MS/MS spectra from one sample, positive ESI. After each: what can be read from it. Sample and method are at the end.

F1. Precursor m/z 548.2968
- large [>50%]: 86.096 [C5H12N+],159.113 [C7H15N2O2+],187.108 [C8H15N2O3+]
- medium [10-50%]: 243.134 [C11H19N2O4+],231.097 [C9H15N2O5+],215.139 [C10H19N2O3+],300.191 [C14H26N3O4+],213.087 [C9H13N2O4+],72.081 [C4H10N+],120.066 [C4H10NO3+],344.181 [C15H26N3O6+]
- small [<10%]: 70.065 [C4H8N+],102.055 [C4H8NO2+],249.107 [C9H17N2O6+]
Call: Ion C23H42N5O10+, likely [M+H]+ of C23H41N5O10; structure open. Likely class: Carboxylic acids and derivatives. Eluted at 1.9 min.
Candidates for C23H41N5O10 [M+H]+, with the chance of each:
  14% CC(C)CC(NC(=O)C(NC(=O)C(N)CO)C(C)C)C(=O)NC(CCC(=O)O)C(=O)NC(C(=O)O)C(C)O (in silico)
  86% none of these

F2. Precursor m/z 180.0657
- large [>50%]: 94.065 [C6H8N+ (C3H2O3 lost)]
- medium [10-50%]: 180.066 [C9H10NO3+ (precursor)],136.076 [C8H10NO+ (CO2 lost)],138.055 [C7H8NO2+ (C2H2O lost)],162.055 [C9H8NO2+ (H2O lost)]
- small [<10%]: 95.068,84.081,120.045 [C7H6NO+ (C2H4O2 lost)],163.039,95.049,72.081,137.079,86.097,163.058
Call: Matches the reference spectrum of 4-Acetamidobenzoic acid. Formula C9H9NO3, ion [M+H]+, structure O=C(C)Nc1ccc(C(=O)O)cc1. Class: Benzene and substituted derivatives. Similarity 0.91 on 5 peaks. Eluted at 1.9 min.

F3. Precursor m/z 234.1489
- large [>50%]: 234.149 [C14H20NO2+ (precursor)],86.096 [C5H12N+ (C9H8O2 lost)]
- medium [10-50%]: 175.076 [C11H11O2+ (C3H9N lost)],70.065 [C4H8N+ (C10H12O2 lost)],216.139 [C14H18NO+ (H2O lost)],192.139 [C12H18NO+ (C2H2O lost)],84.081 [C5H10N+ (C9H10O2 lost)],176.107 [C11H14NO+ (C3H6O lost)],148.076 [C9H10NO+ (C5H10O lost)],110.071,120.081 [C8H10N+ (C6H10O2 lost)],129.070 [C10H9+ (C4H11NO2 lost)],129.102,189.094
Call: Ion formula C14H20NO2+; adduct and structure open. Eluted at 2.0 min.

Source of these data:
Source: Mus musculus
Instrument: Q-Exactive
Preparation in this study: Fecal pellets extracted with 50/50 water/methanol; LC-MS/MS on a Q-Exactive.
Medium: high-fat diet
Dose: 6 weeks
Cage: 6
Treatment: intermittent hypoxia (IHH)
Extract: 50/50 water/methanol
Genotype: LDLR knockout
Material: feces
Setting: In chamber
Latitude and longitude as deposited: 32.84 N, 117.26 W
Time: collection 13
Project: Mouse Fecal Metabolites
